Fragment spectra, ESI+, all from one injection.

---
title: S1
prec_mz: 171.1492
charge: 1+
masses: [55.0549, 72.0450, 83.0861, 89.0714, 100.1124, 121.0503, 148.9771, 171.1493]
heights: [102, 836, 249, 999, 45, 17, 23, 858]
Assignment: Likely formula C9H18N2O ([M+H]+, ion C9H19N2O+). RT 0.0 min.
Fragment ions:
  55.0549 C4H7+
  72.0450 C3H6NO+ (loss of C6H13N)
  83.0861 C6H11+ (loss of C3H8N2O)
  89.0714 C3H9N2O+ (loss of C6H10)
  100.1124 C6H14N+ (loss of C3H5NO)
  171.1493 precursor
Ranked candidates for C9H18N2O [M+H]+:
  3-Cyclohexyl-1,1-dimethylurea, CN(C)C(=O)NC1CCCCC1 0.28
  not listed 0.72

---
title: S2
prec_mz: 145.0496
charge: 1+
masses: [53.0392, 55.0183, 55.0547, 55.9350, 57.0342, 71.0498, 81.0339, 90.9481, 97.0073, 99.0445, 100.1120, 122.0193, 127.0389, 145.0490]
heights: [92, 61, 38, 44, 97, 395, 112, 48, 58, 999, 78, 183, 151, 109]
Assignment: The ion is C6H9O4+. May be an in-source fragment. RT 0.1 min.
Fragment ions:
  53.0392 C4H5+ (loss of C2H4O4)
  55.0183 C3H3O+ (loss of C3H6O3)
  57.0342 C3H5O+ (loss of C3H4O3)
  71.0498 C4H7O+ (loss of C2H2O3)
  81.0339 C5H5O+ (loss of CH2O2 + H2O)
  99.0445 C5H7O2+ (loss of CH2O2)
  127.0389 C6H7O3+ (loss of H2O)
  145.0490 precursor

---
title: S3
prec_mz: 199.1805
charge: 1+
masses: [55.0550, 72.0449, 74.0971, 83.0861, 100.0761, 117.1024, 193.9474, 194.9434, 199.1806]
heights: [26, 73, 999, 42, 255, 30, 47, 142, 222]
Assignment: Likely formula C11H22N2O ([M+H]+, ion C11H23N2O+). Likely class: Organic carbonic acids and derivatives. RT 0.1 min.
Fragment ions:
  72.0449 C3H6NO+
  74.0971 C4H12N+
  83.0861 C6H11+
  100.0761 C5H10NO+ (loss of C6H13N)
  199.1806 precursor
Ranked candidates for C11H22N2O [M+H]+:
  3-cyclohexyl-1,1-diethylurea, CCN(CC)C(=O)NC1CCCCC1 0.20
  not listed 0.80

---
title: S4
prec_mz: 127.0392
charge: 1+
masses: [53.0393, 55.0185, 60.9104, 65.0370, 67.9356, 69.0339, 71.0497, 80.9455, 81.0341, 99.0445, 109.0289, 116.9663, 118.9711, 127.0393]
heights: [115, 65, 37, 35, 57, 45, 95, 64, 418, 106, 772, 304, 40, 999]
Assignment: The ion is C6H7O3+. RT 0.1 min.
Fragment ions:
  53.0393 C4H5+ (loss of C2H2O3)
  55.0185 C3H3O+ (loss of C3H4O2)
  69.0339 C4H5O+ (loss of C2H2O2)
  71.0497 C4H7O+ (loss of C2O2)
  81.0341 C5H5O+ (loss of CH2O2)
  99.0445 C5H7O2+ (loss of CO)
  109.0289 C6H5O2+ (loss of H2O)
  127.0393 precursor

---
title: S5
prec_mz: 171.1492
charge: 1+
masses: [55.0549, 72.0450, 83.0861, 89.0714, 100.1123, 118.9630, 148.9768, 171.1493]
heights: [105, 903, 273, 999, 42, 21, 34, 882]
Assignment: Likely formula C9H18N2O ([M+H]+, ion C9H19N2O+). RT 0.1 min.
Fragment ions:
  55.0549 C4H7+
  72.0450 C3H6NO+ (loss of C6H13N)
  83.0861 C6H11+ (loss of C3H8N2O)
  89.0714 C3H9N2O+ (loss of C6H10)
  100.1123 C6H14N+ (loss of C3H5NO)
  171.1493 precursor
Ranked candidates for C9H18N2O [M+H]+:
  3-Cyclohexyl-1,1-dimethylurea, CN(C)C(=O)NC1CCCCC1 0.28
  not listed 0.72

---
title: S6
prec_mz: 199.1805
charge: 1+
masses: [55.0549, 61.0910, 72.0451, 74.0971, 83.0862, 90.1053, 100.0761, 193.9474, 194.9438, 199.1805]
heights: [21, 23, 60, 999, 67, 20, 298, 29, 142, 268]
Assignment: Likely formula C11H22N2O ([M+H]+, ion C11H23N2O+). Likely class: Organic carbonic acids and derivatives. RT 0.2 min.
Fragment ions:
  72.0451 C3H6NO+
  74.0971 C4H12N+
  83.0862 C6H11+
  100.0761 C5H10NO+ (loss of C6H13N)
  199.1805 precursor
Ranked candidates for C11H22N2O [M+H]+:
  3-cyclohexyl-1,1-diethylurea, CCN(CC)C(=O)NC1CCCCC1 0.20
  not listed 0.80

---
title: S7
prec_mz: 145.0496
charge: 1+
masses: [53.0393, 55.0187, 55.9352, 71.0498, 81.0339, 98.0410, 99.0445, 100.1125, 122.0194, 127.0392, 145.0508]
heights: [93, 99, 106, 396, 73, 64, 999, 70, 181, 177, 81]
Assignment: The ion is C6H9O4+. RT 0.2 min.
Fragment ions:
  53.0393 C4H5+ (loss of C2H4O4)
  55.0187 C3H3O+ (loss of C3H6O3)
  71.0498 C4H7O+ (loss of C2H2O3)
  81.0339 C5H5O+ (loss of CH2O2 + H2O)
  99.0445 C5H7O2+ (loss of CH2O2)
  127.0392 C6H7O3+ (loss of H2O)
  145.0508 precursor

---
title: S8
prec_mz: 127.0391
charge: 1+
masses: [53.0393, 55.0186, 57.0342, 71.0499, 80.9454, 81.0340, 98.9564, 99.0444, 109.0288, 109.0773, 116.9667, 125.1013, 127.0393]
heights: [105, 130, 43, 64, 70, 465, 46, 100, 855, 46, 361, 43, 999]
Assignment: The ion is C6H7O3+. RT 0.2 min.
Fragment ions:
  53.0393 C4H5+ (loss of C2H2O3)
  55.0186 C3H3O+ (loss of C3H4O2)
  57.0342 C3H5O+ (loss of C3H2O2)
  71.0499 C4H7O+ (loss of C2O2)
  81.0340 C5H5O+ (loss of CH2O2)
  99.0444 C5H7O2+ (loss of CO)
  109.0288 C6H5O2+ (loss of H2O)
  127.0393 precursor

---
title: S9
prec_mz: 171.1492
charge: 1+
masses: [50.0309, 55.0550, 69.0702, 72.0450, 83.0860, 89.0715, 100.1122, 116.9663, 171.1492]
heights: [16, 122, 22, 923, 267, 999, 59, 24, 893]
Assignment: Likely formula C9H18N2O ([M+H]+, ion C9H19N2O+). RT 0.2 min.
Fragment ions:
  55.0550 C4H7+
  72.0450 C3H6NO+ (loss of C6H13N)
  83.0860 C6H11+ (loss of C3H8N2O)
  89.0715 C3H9N2O+ (loss of C6H10)
  100.1122 C6H14N+ (loss of C3H5NO)
  171.1492 precursor
Ranked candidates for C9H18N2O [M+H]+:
  3-Cyclohexyl-1,1-dimethylurea, CN(C)C(=O)NC1CCCCC1 0.28
  not listed 0.72

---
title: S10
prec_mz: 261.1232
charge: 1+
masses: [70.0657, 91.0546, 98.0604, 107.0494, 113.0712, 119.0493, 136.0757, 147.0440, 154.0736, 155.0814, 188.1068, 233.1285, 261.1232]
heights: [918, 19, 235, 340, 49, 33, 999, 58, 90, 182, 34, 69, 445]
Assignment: Putatively cyclo(tyrosyl-prolyl) (C14H16N2O3, [M+H]+): O=C1C(Cc2ccc(O)cc2)N=C(O)C2CCCN12. Compound class: Organic acids and derivatives / Carboxylic acids and derivatives. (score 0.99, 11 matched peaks). RT 0.2 min.
Fragment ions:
  70.0657 C4H8N+ pyrrolinium (proline/pyrrolidine immonium)
  98.0604 C5H8NO+
  107.0494 C7H7O+ hydroxybenzyl
  113.0712 C5H9N2O+
  119.0493 C8H7O+
  136.0757 C8H10NO+ tyrosine immonium
  147.0440 C9H7O2+
  155.0814 C7H11N2O2+ (piece *C1N=C(O)C2CCCN2C1=O)
  188.1068 C12H14NO+ (loss of C2H3NO2)
  233.1285 C13H17N2O2+ (loss of CO)
  261.1232 precursor

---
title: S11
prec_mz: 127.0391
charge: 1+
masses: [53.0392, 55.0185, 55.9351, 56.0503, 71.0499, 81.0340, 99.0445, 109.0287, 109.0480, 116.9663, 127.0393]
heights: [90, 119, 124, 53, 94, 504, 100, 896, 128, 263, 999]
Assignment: The ion is C6H7O3+. RT 0.3 min.
Fragment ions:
  53.0392 C4H5+ (loss of C2H2O3)
  55.0185 C3H3O+ (loss of C3H4O2)
  71.0499 C4H7O+ (loss of C2O2)
  81.0340 C5H5O+ (loss of CH2O2)
  99.0445 C5H7O2+ (loss of CO)
  109.0287 C6H5O2+ (loss of H2O)
  127.0393 precursor

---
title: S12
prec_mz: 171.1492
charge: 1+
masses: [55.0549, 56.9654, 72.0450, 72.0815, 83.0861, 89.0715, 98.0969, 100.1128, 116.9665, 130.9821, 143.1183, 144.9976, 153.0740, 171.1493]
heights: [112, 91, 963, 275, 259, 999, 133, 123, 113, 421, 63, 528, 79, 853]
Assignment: Likely formula C9H18N2O ([M+H]+, ion C9H19N2O+). RT 0.3 min.
Fragment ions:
  55.0549 C4H7+
  72.0450 C3H6NO+ (loss of C6H13N)
  72.0815 C4H10N+ (loss of C5H9NO)
  83.0861 C6H11+ (loss of C3H8N2O)
  89.0715 C3H9N2O+ (loss of C6H10)
  98.0969 C6H12N+ (loss of C3H7NO)
  100.1128 C6H14N+ (loss of C3H5NO)
  143.1183 C7H15N2O+ (loss of C2H4)
  171.1493 precursor
Ranked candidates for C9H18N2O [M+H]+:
  3-Cyclohexyl-1,1-dimethylurea, CN(C)C(=O)NC1CCCCC1 0.15
  not listed 0.85

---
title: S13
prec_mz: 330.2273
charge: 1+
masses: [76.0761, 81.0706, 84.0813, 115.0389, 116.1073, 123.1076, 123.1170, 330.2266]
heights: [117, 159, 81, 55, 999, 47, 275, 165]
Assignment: Likely formula C17H31NO5 ([M+H]+, ion C17H32NO5+). Likely class: Fatty Acyls. RT 0.4 min.
Fragment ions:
  76.0761 C3H10NO+
  81.0706 C6H9+
  84.0813 C5H10N+
  115.0389 C5H7O3+
  116.1073 C6H14NO+
  123.1170 C9H15+
  330.2266 precursor
Ranked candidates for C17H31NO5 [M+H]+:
  COCCN1C(C)(C)CC(OC(=O)CCCC(=O)O)CC1(C)C (in silico) 0.09
  COCCN1C(C)(C)CC(OC(=O)CCC(=O)OC)CC1(C)C (in silico) 0.06
  not listed 0.85

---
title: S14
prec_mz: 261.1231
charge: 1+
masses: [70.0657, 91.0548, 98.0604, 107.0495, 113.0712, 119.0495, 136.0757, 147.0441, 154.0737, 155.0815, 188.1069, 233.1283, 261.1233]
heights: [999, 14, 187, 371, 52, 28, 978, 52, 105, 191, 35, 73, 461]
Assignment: [M+H]+ of cyclo(tyrosyl-prolyl) (C14H16N2O3); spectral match. O=C1C(Cc2ccc(O)cc2)N=C(O)C2CCCN12. Class: Carboxylic acids and derivatives. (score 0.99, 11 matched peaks). RT 0.4 min.
Fragment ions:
  70.0657 C4H8N+ pyrrolinium (proline/pyrrolidine immonium)
  98.0604 C5H8NO+
  107.0495 C7H7O+ hydroxybenzyl
  113.0712 C5H9N2O+
  119.0495 C8H7O+
  136.0757 C8H10NO+ tyrosine immonium
  147.0441 C9H7O2+
  154.0737 C7H10N2O2+•
  155.0815 C7H11N2O2+ (piece *C1N=C(O)C2CCCN2C1=O)
  188.1069 C12H14NO+ (loss of C2H3NO2)
  233.1283 C13H17N2O2+ (loss of CO)
  261.1233 precursor

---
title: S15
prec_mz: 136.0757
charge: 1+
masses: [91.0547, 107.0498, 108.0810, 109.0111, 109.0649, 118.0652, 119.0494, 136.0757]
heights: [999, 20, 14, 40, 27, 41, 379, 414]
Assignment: The ion is C8H10NO+. May be an in-source fragment. RT 0.5 min.
Fragment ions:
  91.0547 C7H7+ (loss of CH3NO)
  118.0652 C8H8N+ (loss of H2O)
  119.0494 C8H7O+ (loss of NH3)
  136.0757 precursor

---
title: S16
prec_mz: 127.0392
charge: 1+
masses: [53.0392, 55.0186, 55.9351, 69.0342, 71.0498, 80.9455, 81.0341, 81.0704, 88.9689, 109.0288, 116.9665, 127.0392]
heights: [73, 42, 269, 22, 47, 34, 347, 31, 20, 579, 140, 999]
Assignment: The ion is C6H7O3+. RT 0.5 min.
Fragment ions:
  53.0392 C4H5+ (loss of C2H2O3)
  55.0186 C3H3O+ (loss of C3H4O2)
  71.0498 C4H7O+ (loss of C2O2)
  81.0341 C5H5O+ (loss of CH2O2)
  109.0288 C6H5O2+ (loss of H2O)
  127.0392 precursor

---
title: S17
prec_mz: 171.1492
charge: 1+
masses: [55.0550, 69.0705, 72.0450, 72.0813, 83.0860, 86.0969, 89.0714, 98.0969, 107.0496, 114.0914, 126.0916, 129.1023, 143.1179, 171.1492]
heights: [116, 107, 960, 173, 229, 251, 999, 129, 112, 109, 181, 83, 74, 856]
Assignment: Likely formula C9H18N2O ([M+H]+, ion C9H19N2O+). RT 0.5 min.
Fragment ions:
  55.0550 C4H7+
  69.0705 C5H9+
  72.0450 C3H6NO+ (loss of C6H13N)
  72.0813 C4H10N+ (loss of C5H9NO)
  83.0860 C6H11+ (loss of C3H8N2O)
  86.0969 C5H12N+ (loss of C4H7NO)
  89.0714 C3H9N2O+ (loss of C6H10)
  98.0969 C6H12N+ (loss of C3H7NO)
  114.0914 C6H12NO+ (loss of C3H7N)
  126.0916 C7H12NO+ (loss of C2H7N)
  129.1023 C6H13N2O+ (loss of C3H6)
  143.1179 C7H15N2O+ (loss of C2H4)
  171.1492 precursor
Ranked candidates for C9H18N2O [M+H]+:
  3-Cyclohexyl-1,1-dimethylurea, CN(C)C(=O)NC1CCCCC1 0.37
  not listed 0.63

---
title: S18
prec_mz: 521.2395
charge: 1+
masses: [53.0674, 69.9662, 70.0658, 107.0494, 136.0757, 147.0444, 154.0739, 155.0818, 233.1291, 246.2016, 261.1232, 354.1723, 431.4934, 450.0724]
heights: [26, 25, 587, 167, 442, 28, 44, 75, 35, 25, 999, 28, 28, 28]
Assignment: The ion is C28H33N4O6+. Likely class: Carboxylic acids and derivatives. RT 0.5 min.
Fragment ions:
  70.0658 C4H8N+
  107.0494 C7H7O+
  136.0757 C8H10NO+
  155.0818 C7H11N2O2+
  261.1232 C14H17N2O3+

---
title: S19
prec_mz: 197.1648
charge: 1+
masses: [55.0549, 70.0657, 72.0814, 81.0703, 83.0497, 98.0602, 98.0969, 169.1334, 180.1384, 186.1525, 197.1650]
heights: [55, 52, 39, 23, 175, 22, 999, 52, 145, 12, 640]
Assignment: The ion is C11H21N2O+. RT 0.5 min.
Fragment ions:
  55.0549 C4H7+
  70.0657 C4H8N+
  83.0497 C5H7O+
  98.0969 C6H12N+ (loss of C5H9NO)
  169.1334 C9H17N2O+ (loss of C2H4)
  180.1384 C11H18NO+ (loss of NH3)
  197.1650 precursor

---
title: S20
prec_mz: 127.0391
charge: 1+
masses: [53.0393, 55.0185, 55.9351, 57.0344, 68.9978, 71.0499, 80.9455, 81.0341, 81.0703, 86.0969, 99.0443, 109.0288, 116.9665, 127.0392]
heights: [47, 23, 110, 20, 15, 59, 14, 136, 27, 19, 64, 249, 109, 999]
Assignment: The ion is C6H7O3+. Likely class: Pyrans. RT 0.5 min.
Fragment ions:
  53.0393 C4H5+ (loss of C2H2O3)
  55.0185 C3H3O+ (loss of C3H4O2)
  57.0344 C3H5O+ (loss of C3H2O2)
  68.9978 C3HO2+ (loss of C3H6O)
  71.0499 C4H7O+ (loss of C2O2)
  81.0341 C5H5O+ (loss of CH2O2)
  99.0443 C5H7O2+ (loss of CO)
  109.0288 C6H5O2+ (loss of H2O)
  127.0392 precursor

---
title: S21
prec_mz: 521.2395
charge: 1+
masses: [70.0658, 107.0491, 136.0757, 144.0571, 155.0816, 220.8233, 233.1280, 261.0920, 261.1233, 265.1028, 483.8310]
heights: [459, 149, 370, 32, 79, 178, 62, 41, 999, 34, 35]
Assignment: The ion is C28H33N4O6+. Likely class: Carboxylic acids and derivatives. RT 0.6 min.
Fragment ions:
  70.0658 C4H8N+
  107.0491 C7H7O+
  136.0757 C8H10NO+
  155.0816 C7H11N2O2+
  233.1280 C13H17N2O2+
  261.0920 C18H13O2+
  261.1233 C14H17N2O3+

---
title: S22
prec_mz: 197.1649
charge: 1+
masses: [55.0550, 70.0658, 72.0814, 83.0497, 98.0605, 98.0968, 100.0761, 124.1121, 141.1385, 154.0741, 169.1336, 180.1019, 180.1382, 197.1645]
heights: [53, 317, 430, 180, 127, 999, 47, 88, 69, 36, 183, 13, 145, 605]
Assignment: The ion is C11H21N2O+. RT 0.6 min.
Fragment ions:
  55.0550 C4H7+
  70.0658 C4H8N+
  72.0814 C4H10N+
  83.0497 C5H7O+
  98.0605 C5H8NO+ (loss of C6H13N)
  98.0968 C6H12N+ (loss of C5H9NO)
  100.0761 C5H10NO+ (loss of C6H11N)
  124.1121 C8H14N+ (loss of C3H7NO)
  141.1385 C8H17N2+ (loss of C3H4O)
  169.1336 C9H17N2O+ (loss of C2H4)
  180.1382 C11H18NO+ (loss of NH3)
  197.1645 precursor

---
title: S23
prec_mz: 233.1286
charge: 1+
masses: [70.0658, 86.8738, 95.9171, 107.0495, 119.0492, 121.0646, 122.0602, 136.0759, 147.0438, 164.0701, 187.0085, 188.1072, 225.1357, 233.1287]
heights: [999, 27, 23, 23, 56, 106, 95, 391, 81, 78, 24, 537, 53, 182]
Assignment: The ion is C13H17N2O2+. RT 0.6 min.
Fragment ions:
  70.0658 C4H8N+
  119.0492 C8H7O+
  121.0646 C8H9O+
  122.0602 C7H8NO+
  136.0759 C8H10NO+ (loss of C5H7NO)
  147.0438 C9H7O2+ (loss of C4H10N2)
  164.0701 C9H10NO2+ (loss of C4H7N)
  188.1072 C12H14NO+ (loss of CH3NO)
  233.1287 precursor

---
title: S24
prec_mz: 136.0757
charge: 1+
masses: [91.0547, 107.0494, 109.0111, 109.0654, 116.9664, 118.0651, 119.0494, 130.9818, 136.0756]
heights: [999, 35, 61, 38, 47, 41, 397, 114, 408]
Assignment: The ion is C8H10NO+. RT 0.6 min.
Fragment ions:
  91.0547 C7H7+ (loss of CH3NO)
  118.0651 C8H8N+ (loss of H2O)
  119.0494 C8H7O+ (loss of NH3)
  136.0756 precursor

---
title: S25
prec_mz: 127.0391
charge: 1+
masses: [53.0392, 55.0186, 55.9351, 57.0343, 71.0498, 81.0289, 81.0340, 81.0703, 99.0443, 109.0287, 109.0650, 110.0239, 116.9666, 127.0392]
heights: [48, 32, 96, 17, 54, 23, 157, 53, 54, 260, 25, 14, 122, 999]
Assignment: The ion is C6H7O3+. Likely class: Pyrans. RT 0.6 min.
Fragment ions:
  53.0392 C4H5+ (loss of C2H2O3)
  55.0186 C3H3O+ (loss of C3H4O2)
  57.0343 C3H5O+ (loss of C3H2O2)
  71.0498 C4H7O+ (loss of C2O2)
  81.0340 C5H5O+ (loss of CH2O2)
  99.0443 C5H7O2+ (loss of CO)
  109.0287 C6H5O2+ (loss of H2O)
  127.0392 precursor

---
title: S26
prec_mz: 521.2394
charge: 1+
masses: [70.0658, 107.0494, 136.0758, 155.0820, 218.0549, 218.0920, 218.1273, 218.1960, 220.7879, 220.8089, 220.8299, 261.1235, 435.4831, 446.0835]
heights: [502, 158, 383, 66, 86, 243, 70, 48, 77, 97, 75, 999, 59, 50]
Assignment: The ion is C28H33N4O6+. Likely class: Carboxylic acids and derivatives. RT 0.6 min.
Fragment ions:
  70.0658 C4H8N+
  107.0494 C7H7O+
  136.0758 C8H10NO+
  155.0820 C7H11N2O2+
  218.0920 C11H12N3O2+
  261.1235 C14H17N2O3+

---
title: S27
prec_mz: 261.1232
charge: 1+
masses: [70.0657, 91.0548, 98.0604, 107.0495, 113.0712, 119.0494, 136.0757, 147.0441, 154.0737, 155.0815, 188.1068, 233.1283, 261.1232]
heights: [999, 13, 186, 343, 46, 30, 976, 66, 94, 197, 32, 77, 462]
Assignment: Level 2: cyclo(tyrosyl-prolyl) | C14H16N2O3 | [M+H]+ | O=C1C(Cc2ccc(O)cc2)N=C(O)C2CCCN12. (Organic acids and derivatives / Carboxylic acids and derivatives). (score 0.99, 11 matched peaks). RT 0.7 min.
Fragment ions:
  70.0657 C4H8N+ pyrrolinium (proline/pyrrolidine immonium)
  98.0604 C5H8NO+
  107.0495 C7H7O+ hydroxybenzyl
  113.0712 C5H9N2O+
  119.0494 C8H7O+
  136.0757 C8H10NO+ tyrosine immonium
  147.0441 C9H7O2+
  155.0815 C7H11N2O2+ (piece *C1N=C(O)C2CCCN2C1=O)
  188.1068 C12H14NO+ (loss of C2H3NO2)
  233.1283 C13H17N2O2+ (loss of CO)
  261.1232 precursor

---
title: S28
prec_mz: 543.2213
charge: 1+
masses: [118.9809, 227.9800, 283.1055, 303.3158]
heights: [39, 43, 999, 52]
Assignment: cyclo(tyrosyl-prolyl), O=C1NC(Cc2ccc(O)cc2)C(=O)N2CCCC12 or a close isomer (C14H16N2O3, [2M+Na]+). Likely class: Carboxylic acids and derivatives. This ion alone may not settle the call. RT 0.7 min.
Fragment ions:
  283.1055 C14H16N2NaO3+

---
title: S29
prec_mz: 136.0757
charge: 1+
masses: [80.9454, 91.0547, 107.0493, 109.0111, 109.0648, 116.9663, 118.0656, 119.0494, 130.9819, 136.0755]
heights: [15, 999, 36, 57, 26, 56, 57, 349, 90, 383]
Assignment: The ion is C8H10NO+. RT 0.7 min.
Fragment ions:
  91.0547 C7H7+ (loss of CH3NO)
  118.0656 C8H8N+ (loss of H2O)
  119.0494 C8H7O+ (loss of NH3)
  136.0755 precursor

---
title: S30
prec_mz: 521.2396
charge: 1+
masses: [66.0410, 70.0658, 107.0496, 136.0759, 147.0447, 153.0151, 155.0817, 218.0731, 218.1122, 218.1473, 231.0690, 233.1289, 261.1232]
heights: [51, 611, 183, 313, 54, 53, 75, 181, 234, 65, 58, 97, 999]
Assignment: The ion is C28H33N4O6+. Likely class: Carboxylic acids and derivatives. RT 0.7 min.
Fragment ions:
  70.0658 C4H8N+
  107.0496 C7H7O+
  136.0759 C8H10NO+
  147.0447 C9H7O2+
  153.0151 C2H5N2O6+
  155.0817 C7H11N2O2+
  218.0731 C16H10O+•
  233.1289 C13H17N2O2+
  261.1232 C14H17N2O3+

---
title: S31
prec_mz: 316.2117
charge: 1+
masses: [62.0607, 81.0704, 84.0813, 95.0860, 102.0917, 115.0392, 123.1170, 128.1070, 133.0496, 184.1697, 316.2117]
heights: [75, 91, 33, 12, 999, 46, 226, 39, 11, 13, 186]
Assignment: Likely formula C16H29NO5 ([M+H]+, ion C16H30NO5+). Likely class: Fatty Acyls. RT 0.7 min.
Fragment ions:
  62.0607 C2H8NO+
  81.0704 C6H9+
  102.0917 C5H12NO+
  115.0392 C5H7O3+
  123.1170 C9H15+
  316.2117 precursor
Ranked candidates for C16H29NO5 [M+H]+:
  COC(=O)CCC(=O)OCCN1C(C)(C)CC(O)CC1(C)C 0.11
  CC1(C)CC(OC(=O)CCCC(=O)O)CC(C)(C)N1CCO (in silico) 0.03
  COC(=O)CCC(=O)OC1CC(C)(C)N(CCO)C(C)(C)C1 (in silico) 0.03
  not listed 0.83

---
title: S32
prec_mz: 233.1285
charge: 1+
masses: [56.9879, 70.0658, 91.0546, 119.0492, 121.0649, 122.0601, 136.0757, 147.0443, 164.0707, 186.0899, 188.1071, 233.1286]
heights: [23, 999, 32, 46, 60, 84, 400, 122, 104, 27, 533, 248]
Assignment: Level 3: related to the [M+H]+ ion of tyrosyl-proline, NC(Cc1ccc(O)cc1)C(=O)N1CCCC1C(=O)O, with -CH2O2 (-46.0055 Da). So [M+H]+ of C13H16N2O2. The link is tentative. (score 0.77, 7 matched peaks). RT 0.8 min.
Fragment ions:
  70.0658 C4H8N+
  91.0546 C7H7+
  119.0492 C8H7O+
  121.0649 C8H9O+
  136.0757 C8H10NO+ (loss of C5H7NO)
  147.0443 C9H7O2+ (loss of C4H10N2)
  188.1071 C12H14NO+ (loss of CH3NO)
  233.1286 precursor

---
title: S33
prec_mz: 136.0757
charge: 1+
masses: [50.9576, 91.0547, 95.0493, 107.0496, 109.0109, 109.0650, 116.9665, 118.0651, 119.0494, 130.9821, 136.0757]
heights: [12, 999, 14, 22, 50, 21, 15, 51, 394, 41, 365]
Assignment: The ion is C8H10NO+. RT 0.8 min.
Fragment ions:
  91.0547 C7H7+ (loss of CH3NO)
  118.0651 C8H8N+ (loss of H2O)
  119.0494 C8H7O+ (loss of NH3)
  136.0757 precursor

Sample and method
Organisms in the study include: Botrytis cinerea, Bacillus subtilis
Instrument: Q Exactive HF
Study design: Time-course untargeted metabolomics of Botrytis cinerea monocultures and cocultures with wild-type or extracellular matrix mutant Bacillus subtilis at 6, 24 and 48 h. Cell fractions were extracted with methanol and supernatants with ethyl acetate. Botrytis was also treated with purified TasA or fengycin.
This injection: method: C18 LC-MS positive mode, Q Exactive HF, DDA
Dataset: Botrytis-Bacillus - Interaction
MassIVE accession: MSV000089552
